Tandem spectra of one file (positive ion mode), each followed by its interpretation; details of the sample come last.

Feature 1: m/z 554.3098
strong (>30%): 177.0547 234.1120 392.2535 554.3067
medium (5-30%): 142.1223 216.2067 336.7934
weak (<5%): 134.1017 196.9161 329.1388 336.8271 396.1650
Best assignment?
No confident match or formula. tR 1.9 min.

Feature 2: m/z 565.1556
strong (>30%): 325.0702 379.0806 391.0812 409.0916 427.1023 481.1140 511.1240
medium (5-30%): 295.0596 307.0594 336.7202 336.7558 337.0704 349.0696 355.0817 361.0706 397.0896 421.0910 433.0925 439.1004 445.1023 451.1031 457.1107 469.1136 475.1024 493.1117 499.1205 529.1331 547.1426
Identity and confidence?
Putatively Isoschaftoside (C26H28O14, [M+H]+): O=c1cc(-c2ccc(O)cc2)oc2c(C3OC(CO)C(O)C(O)C3O)c(O)c(C3OCC(O)C(O)C3O)c(O)c12 The isomer Schaftoside (O=c1cc(-c2ccc(O)cc2)oc2c(C3OCC(O)C(O)C3O)c(O)c(C3OC(CO)C(O)C(O)C3O)c(O)c12) fits about as well. (Flavonoids). tR 3.7 min.
Peak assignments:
  295.0596 = C17H11O5+
  307.0594 = C18H11O5+
  325.0702 = C18H13O6+
  337.0704 = C19H13O6+
  355.0817 = C19H15O7+
  421.0910 = C23H17O8+
  427.1023 = C22H19O9+
  433.0925 = C24H17O8+
  451.1031 = C24H19O9+
  469.1136 = C24H21O10+
  475.1024 = C26H19O9+
  481.1140 = C25H21O10+
  493.1117 = C26H21O10+
  511.1240 = C26H23O11+
  529.1331 = C26H25O12+

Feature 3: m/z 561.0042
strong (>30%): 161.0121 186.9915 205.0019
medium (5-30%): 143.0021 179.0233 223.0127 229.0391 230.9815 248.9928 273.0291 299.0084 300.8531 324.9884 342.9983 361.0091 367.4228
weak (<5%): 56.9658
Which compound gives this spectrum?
No annotation. tR 2.4 min.

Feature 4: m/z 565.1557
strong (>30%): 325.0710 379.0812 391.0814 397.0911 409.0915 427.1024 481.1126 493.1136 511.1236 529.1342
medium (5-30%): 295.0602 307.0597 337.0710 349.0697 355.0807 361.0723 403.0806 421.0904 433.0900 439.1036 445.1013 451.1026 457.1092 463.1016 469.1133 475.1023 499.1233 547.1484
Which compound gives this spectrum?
Level 2: Isoschaftoside | C26H28O14 | [M+H]+ | O=c1cc(-c2ccc(O)cc2)oc2c(C3OC(CO)C(O)C(O)C3O)c(O)c(C3OCC(O)C(O)C3O)c(O)c12 The spectrum does not separate it from Schaftoside (O=c1cc(-c2ccc(O)cc2)oc2c(C3OCC(O)C(O)C3O)c(O)c(C3OC(CO)C(O)C(O)C3O)c(O)c12). (Phenylpropanoids and polyketides > Flavonoids). tR 3.8 min.
Peak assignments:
  295.0602 = C17H11O5+
  307.0597 = C18H11O5+
  325.0710 = C18H13O6+
  337.0710 = C19H13O6+
  355.0807 = C19H15O7+
  397.0911 = C21H17O8+
  403.0806 = C23H15O7+
  427.1024 = C22H19O9+
  439.1036 = C23H19O9+
  451.1026 = C24H19O9+
  463.1016 = C25H19O9+
  469.1133 = C24H21O10+
  475.1023 = C26H19O9+
  481.1126 = C25H21O10+
  493.1136 = C26H21O10+
  499.1233 = C25H23O11+
  511.1236 = C26H23O11+
  529.1342 = C26H25O12+

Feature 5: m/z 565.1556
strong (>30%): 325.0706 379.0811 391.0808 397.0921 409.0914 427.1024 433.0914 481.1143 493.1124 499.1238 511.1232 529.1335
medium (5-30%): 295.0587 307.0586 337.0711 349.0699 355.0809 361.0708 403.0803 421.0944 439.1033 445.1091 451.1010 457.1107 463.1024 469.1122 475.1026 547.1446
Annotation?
C26H28O14, seen as [M+H]+. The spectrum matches Isoschaftoside, o1c(-c2ccc(O)cc2)cc(=O)c2c(O)c(C3OCC(O)C(O)C3O)c(O)c(C3OC(CO)C(O)C(O)C3O)c12 (MSI level 2). Could also be Schaftoside (O=c1cc(-c2ccc(O)cc2)oc2c(C3OCC(O)C(O)C3O)c(O)c(C3OC(CO)C(O)C(O)C3O)c(O)c12). Belongs to Flavonoids. tR 3.8 min.
Peak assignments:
  325.0706 = C18H13O6+
  337.0711 = C19H13O6+
  355.0809 = C19H15O7+
  397.0921 = C21H17O8+
  403.0803 = C23H15O7+
  421.0944 = C23H17O8+
  427.1024 = C22H19O9+
  433.0914 = C24H17O8+
  439.1033 = C23H19O9+
  463.1024 = C25H19O9+
  469.1122 = C24H21O10+
  475.1026 = C26H19O9+
  481.1143 = C25H21O10+
  493.1124 = C26H21O10+
  499.1238 = C25H23O11+
  511.1232 = C26H23O11+
  529.1335 = C26H25O12+

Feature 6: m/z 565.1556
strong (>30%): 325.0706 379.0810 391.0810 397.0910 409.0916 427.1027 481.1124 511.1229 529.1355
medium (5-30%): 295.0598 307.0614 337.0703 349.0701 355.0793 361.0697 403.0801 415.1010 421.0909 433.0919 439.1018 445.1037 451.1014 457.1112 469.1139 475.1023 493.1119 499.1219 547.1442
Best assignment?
Putatively Isoschaftoside (C26H28O14, [M+H]+): c1(C2OC(CO)C(O)C(O)C2O)c(O)c(C2OCC(O)C(O)C2O)c(O)c2c(=O)cc(-c3ccc(O)cc3)oc12 The spectrum does not separate it from Schaftoside (O=c1cc(-c2ccc(O)cc2)oc2c(C3OCC(O)C(O)C3O)c(O)c(C3OC(CO)C(O)C(O)C3O)c(O)c12). Class: Phenylpropanoids and polyketides / Flavonoids. tR 3.8 min.
Peak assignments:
  295.0598 = C17H11O5+
  307.0614 = C18H11O5+
  325.0706 = C18H13O6+
  337.0703 = C19H13O6+
  397.0910 = C21H17O8+
  421.0909 = C23H17O8+
  427.1027 = C22H19O9+
  433.0919 = C24H17O8+
  439.1018 = C23H19O9+
  451.1014 = C24H19O9+
  469.1139 = C24H21O10+
  475.1023 = C26H19O9+
  481.1124 = C25H21O10+
  493.1119 = C26H21O10+
  511.1229 = C26H23O11+
  529.1355 = C26H25O12+

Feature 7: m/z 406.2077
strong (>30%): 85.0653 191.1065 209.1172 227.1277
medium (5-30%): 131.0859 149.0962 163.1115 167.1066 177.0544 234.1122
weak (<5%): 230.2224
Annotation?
12:4+3O fatty acyl hexoside, C18H28O9, [M+NH4]+, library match (level 2). SMILES O=C(O)CC1CCC(=O)C1CC=CCCOC1OC(CO)C(O)C(O)C1O A positional isomer or stereoisomer could give the same spectrum. Compound class: Fatty Acyls. tR 3.8 min.
Peak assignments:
  85.0653 = C5H9O+
  131.0859 = C10H11+
  149.0962 = C10H13O+
  163.1115 = C11H15O+
  167.1066 = C10H15O2+
  191.1065 = C12H15O2+
  209.1172 = C12H17O3+
  227.1277 = C12H19O4+

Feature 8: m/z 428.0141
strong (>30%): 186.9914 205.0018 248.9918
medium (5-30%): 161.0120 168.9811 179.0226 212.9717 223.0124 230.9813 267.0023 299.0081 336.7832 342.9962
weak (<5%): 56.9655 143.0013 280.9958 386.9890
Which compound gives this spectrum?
Unassigned. tR 2.4 min.

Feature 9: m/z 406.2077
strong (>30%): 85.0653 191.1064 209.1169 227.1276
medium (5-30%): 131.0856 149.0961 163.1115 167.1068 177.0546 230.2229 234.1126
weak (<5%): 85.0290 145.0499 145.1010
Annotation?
C18H28O9, seen as [M+NH4]+. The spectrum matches 12:4+3O fatty acyl hexoside, O=C(O)CC1CCC(=O)C1CC=CCCOC1OC(CO)C(O)C(O)C1O (MSI level 2). Stereochemistry is not determined. Compound class: Fatty Acyls. tR 3.8 min.
Peak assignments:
  85.0290 = C4H5O2+
  85.0653 = C5H9O+
  131.0856 = C10H11+
  145.0499 = C6H9O4+
  145.1010 = C11H13+
  149.0961 = C10H13O+
  163.1115 = C11H15O+
  167.1068 = C10H15O2+
  191.1064 = C12H15O2+
  209.1169 = C12H17O3+
  227.1276 = C12H19O4+

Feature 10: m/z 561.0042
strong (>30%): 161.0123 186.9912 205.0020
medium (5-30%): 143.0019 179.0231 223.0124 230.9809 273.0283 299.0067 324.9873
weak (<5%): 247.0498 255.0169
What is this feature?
No annotation. tR 2.4 min.

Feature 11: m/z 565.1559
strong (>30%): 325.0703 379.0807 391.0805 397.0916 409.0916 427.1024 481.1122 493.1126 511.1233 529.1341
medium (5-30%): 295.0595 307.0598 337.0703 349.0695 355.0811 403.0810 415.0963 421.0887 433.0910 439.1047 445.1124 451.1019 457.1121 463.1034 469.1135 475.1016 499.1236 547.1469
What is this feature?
Isoschaftoside, C26H28O14, [M+H]+, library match (level 2). SMILES O=c1cc(-c2ccc(O)cc2)oc2c(C3OC(CO)C(O)C(O)C3O)c(O)c(C3OCC(O)C(O)C3O)c(O)c12 Ambiguous: Schaftoside (O=c1cc(-c2ccc(O)cc2)oc2c(C3OCC(O)C(O)C3O)c(O)c(C3OC(CO)C(O)C(O)C3O)c(O)c12) fits too. Compound class: Flavonoids. tR 3.8 min.
Peak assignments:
  295.0595 = C17H11O5+
  307.0598 = C18H11O5+
  325.0703 = C18H13O6+
  337.0703 = C19H13O6+
  355.0811 = C19H15O7+
  397.0916 = C21H17O8+
  403.0810 = C23H15O7+
  427.1024 = C22H19O9+
  433.0910 = C24H17O8+
  439.1047 = C23H19O9+
  451.1019 = C24H19O9+
  457.1121 = C23H21O10+
  463.1034 = C25H19O9+
  469.1135 = C24H21O10+
  475.1016 = C26H19O9+
  481.1122 = C25H21O10+
  493.1126 = C26H21O10+
  499.1236 = C25H23O11+
  511.1233 = C26H23O11+
  529.1341 = C26H25O12+

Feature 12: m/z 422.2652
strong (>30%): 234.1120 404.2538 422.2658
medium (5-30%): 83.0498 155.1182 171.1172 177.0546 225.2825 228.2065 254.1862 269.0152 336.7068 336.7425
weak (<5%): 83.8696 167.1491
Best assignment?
Best ion formula, uncertain: C22H36N3O5+. Confidence 0.78. tR 3.7 min.
Peak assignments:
  83.0498 = C5H7O+
  155.1182 = C8H15N2O+
  171.1172 = C13H15+
  177.0546 = C10H9O3+
  228.2065 = C12H26N3O+
  234.1120 = C13H16NO3+
  254.1862 = C13H24N3O2+
  404.2538 = C22H34N3O4+
  422.2658 = precursor

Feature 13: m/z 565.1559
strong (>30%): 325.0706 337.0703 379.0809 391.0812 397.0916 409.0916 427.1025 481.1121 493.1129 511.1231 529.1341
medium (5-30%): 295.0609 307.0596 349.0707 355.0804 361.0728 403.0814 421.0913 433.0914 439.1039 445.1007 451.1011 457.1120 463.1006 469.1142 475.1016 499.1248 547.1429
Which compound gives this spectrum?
[M+H]+ of Isoschaftoside (C26H28O14); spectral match. C1(O)C(CO)OC(c2c(O)c(C3OCC(O)C(O)C3O)c(O)c3c(=O)cc(-c4ccc(O)cc4)oc23)C(O)C1O Alternative with the same formula: Schaftoside (O=c1cc(-c2ccc(O)cc2)oc2c(C3OCC(O)C(O)C3O)c(O)c(C3OC(CO)C(O)C(O)C3O)c(O)c12). Compound class: Phenylpropanoids and polyketides / Flavonoids. tR 3.8 min.
Peak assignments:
  295.0609 = C17H11O5+
  307.0596 = C18H11O5+
  325.0706 = C18H13O6+
  337.0703 = C19H13O6+
  355.0804 = C19H15O7+
  397.0916 = C21H17O8+
  403.0814 = C23H15O7+
  421.0913 = C23H17O8+
  427.1025 = C22H19O9+
  433.0914 = C24H17O8+
  439.1039 = C23H19O9+
  457.1120 = C23H21O10+
  469.1142 = C24H21O10+
  475.1016 = C26H19O9+
  481.1121 = C25H21O10+
  493.1129 = C26H21O10+
  499.1248 = C25H23O11+
  511.1231 = C26H23O11+
  529.1341 = C26H25O12+

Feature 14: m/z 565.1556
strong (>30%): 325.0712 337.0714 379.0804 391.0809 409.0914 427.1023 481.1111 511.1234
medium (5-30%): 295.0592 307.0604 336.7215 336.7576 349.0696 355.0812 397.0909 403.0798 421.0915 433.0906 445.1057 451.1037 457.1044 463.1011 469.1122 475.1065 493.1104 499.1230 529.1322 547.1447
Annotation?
[M+H]+, C26H28O14, O=c1cc(-c2ccc(O)cc2)oc2c(C3OC(CO)C(O)C(O)C3O)c(O)c(C3OCC(O)C(O)C3O)c(O)c12, Isoschaftoside [level 2] The isomer Schaftoside (O=c1cc(-c2ccc(O)cc2)oc2c(C3OCC(O)C(O)C3O)c(O)c(C3OC(CO)C(O)C(O)C3O)c(O)c12) fits about as well. (Phenylpropanoids and polyketides > Flavonoids). tR 3.7 min.
Peak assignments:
  307.0604 = C18H11O5+
  325.0712 = C18H13O6+
  337.0714 = C19H13O6+
  355.0812 = C19H15O7+
  397.0909 = C21H17O8+
  421.0915 = C23H17O8+
  427.1023 = C22H19O9+
  451.1037 = C24H19O9+
  469.1122 = C24H21O10+
  499.1230 = C25H23O11+
  511.1234 = C26H23O11+

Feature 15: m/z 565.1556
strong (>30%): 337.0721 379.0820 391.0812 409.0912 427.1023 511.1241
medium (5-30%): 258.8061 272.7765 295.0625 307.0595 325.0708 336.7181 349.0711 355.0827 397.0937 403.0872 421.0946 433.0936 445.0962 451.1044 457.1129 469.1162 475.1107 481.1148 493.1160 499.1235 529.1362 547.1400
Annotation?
[M+H]+, C26H28O14, O=c1cc(-c2ccc(O)cc2)oc2c(C3OC(CO)C(O)C(O)C3O)c(O)c(C3OCC(O)C(O)C3O)c(O)c12, Isoschaftoside [level 2] The spectrum does not separate it from Schaftoside (O=c1cc(-c2ccc(O)cc2)oc2c(C3OCC(O)C(O)C3O)c(O)c(C3OC(CO)C(O)C(O)C3O)c(O)c12). Belongs to Phenylpropanoids and polyketides > Flavonoids. tR 3.7 min.
Peak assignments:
  307.0595 = C18H11O5+
  325.0708 = C18H13O6+
  337.0721 = C19H13O6+
  355.0827 = C19H15O7+
  397.0937 = C21H17O8+
  403.0872 = C16H19O12+
  427.1023 = C22H19O9+
  433.0936 = C24H17O8+
  451.1044 = C24H19O9+
  481.1148 = C25H21O10+
  499.1235 = C25H23O11+
  511.1241 = C26H23O11+
  529.1362 = C26H25O12+

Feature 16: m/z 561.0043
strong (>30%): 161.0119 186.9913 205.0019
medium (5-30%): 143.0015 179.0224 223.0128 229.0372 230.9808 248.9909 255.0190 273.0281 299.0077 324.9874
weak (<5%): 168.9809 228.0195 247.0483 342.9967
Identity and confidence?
No annotation. tR 2.4 min.

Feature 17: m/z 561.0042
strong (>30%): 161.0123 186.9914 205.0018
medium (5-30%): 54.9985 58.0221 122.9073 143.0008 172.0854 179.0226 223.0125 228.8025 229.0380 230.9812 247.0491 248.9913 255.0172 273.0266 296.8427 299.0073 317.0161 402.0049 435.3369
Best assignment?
Not annotated. tR 2.4 min.

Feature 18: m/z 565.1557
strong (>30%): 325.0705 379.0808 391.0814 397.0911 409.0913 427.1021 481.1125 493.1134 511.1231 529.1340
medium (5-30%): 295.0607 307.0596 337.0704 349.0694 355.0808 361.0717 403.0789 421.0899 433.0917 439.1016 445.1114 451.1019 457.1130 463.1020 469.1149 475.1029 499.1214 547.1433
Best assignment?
Putatively Isoschaftoside (C26H28O14, [M+H]+): O=c1cc(-c2ccc(O)cc2)oc2c(C3OC(CO)C(O)C(O)C3O)c(O)c(C3OCC(O)C(O)C3O)c(O)c12 Alternative with the same formula: Schaftoside (O=c1cc(-c2ccc(O)cc2)oc2c(C3OCC(O)C(O)C3O)c(O)c(C3OC(CO)C(O)C(O)C3O)c(O)c12). Belongs to Phenylpropanoids and polyketides > Flavonoids. tR 3.8 min.
Peak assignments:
  295.0607 = C17H11O5+
  307.0596 = C18H11O5+
  325.0705 = C18H13O6+
  337.0704 = C19H13O6+
  355.0808 = C19H15O7+
  397.0911 = C21H17O8+
  427.1021 = C22H19O9+
  433.0917 = C24H17O8+
  439.1016 = C23H19O9+
  451.1019 = C24H19O9+
  463.1020 = C25H19O9+
  469.1149 = C24H21O10+
  475.1029 = C26H19O9+
  481.1125 = C25H21O10+
  493.1134 = C26H21O10+
  511.1231 = C26H23O11+
  529.1340 = C26H25O12+

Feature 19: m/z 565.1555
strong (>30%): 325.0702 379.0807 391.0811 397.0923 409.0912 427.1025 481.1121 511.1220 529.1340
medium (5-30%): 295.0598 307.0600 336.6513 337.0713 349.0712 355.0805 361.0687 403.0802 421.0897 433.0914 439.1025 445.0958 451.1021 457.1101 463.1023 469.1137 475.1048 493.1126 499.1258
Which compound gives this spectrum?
Level 2: Isoschaftoside | C26H28O14 | [M+H]+ | O=c1cc(-c2ccc(O)cc2)oc2c(C3OC(CO)C(O)C(O)C3O)c(O)c(C3OCC(O)C(O)C3O)c(O)c12 The spectrum does not separate it from Schaftoside (O=c1cc(-c2ccc(O)cc2)oc2c(C3OCC(O)C(O)C3O)c(O)c(C3OC(CO)C(O)C(O)C3O)c(O)c12). Class: Phenylpropanoids and polyketides > Flavonoids. tR 3.8 min.
Peak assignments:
  295.0598 = C17H11O5+
  307.0600 = C18H11O5+
  325.0702 = C18H13O6+
  337.0713 = C19H13O6+
  355.0805 = C19H15O7+
  397.0923 = C21H17O8+
  427.1025 = C22H19O9+
  433.0914 = C24H17O8+
  439.1025 = C23H19O9+
  451.1021 = C24H19O9+
  463.1023 = C25H19O9+
  469.1137 = C24H21O10+
  475.1048 = C26H19O9+
  481.1121 = C25H21O10+
  493.1126 = C26H21O10+
  499.1258 = C25H23O11+
  529.1340 = C26H25O12+

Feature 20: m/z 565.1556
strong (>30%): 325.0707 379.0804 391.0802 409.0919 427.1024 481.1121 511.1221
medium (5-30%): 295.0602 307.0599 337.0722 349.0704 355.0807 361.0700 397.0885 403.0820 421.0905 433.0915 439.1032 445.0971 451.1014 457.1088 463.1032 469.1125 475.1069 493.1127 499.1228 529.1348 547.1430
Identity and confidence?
[M+H]+, C26H28O14, O=c1cc(-c2ccc(O)cc2)oc2c(C3OC(CO)C(O)C(O)C3O)c(O)c(C3OCC(O)C(O)C3O)c(O)c12, Isoschaftoside [level 2] Alternative with the same formula: Schaftoside (O=c1cc(-c2ccc(O)cc2)oc2c(C3OCC(O)C(O)C3O)c(O)c(C3OC(CO)C(O)C(O)C3O)c(O)c12). Belongs to Phenylpropanoids and polyketides / Flavonoids. tR 3.7 min.
Peak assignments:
  295.0602 = C17H11O5+
  307.0599 = C18H11O5+
  325.0707 = C18H13O6+
  337.0722 = C19H13O6+
  355.0807 = C19H15O7+
  403.0820 = C23H15O7+
  427.1024 = C22H19O9+
  433.0915 = C24H17O8+
  439.1032 = C23H19O9+
  445.0971 = C18H21O13+
  451.1014 = C24H19O9+
  463.1032 = C25H19O9+
  469.1125 = C24H21O10+
  481.1121 = C25H21O10+
  493.1127 = C26H21O10+
  499.1228 = C25H23O11+
  529.1348 = C26H25O12+

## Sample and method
Source: Tradescantia pallida
Acquired on: Orbitrap Fusion
Setting: botanical garden, adult live plants
Material: leaf
Project: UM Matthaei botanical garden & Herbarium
Keywords: Plant peptides
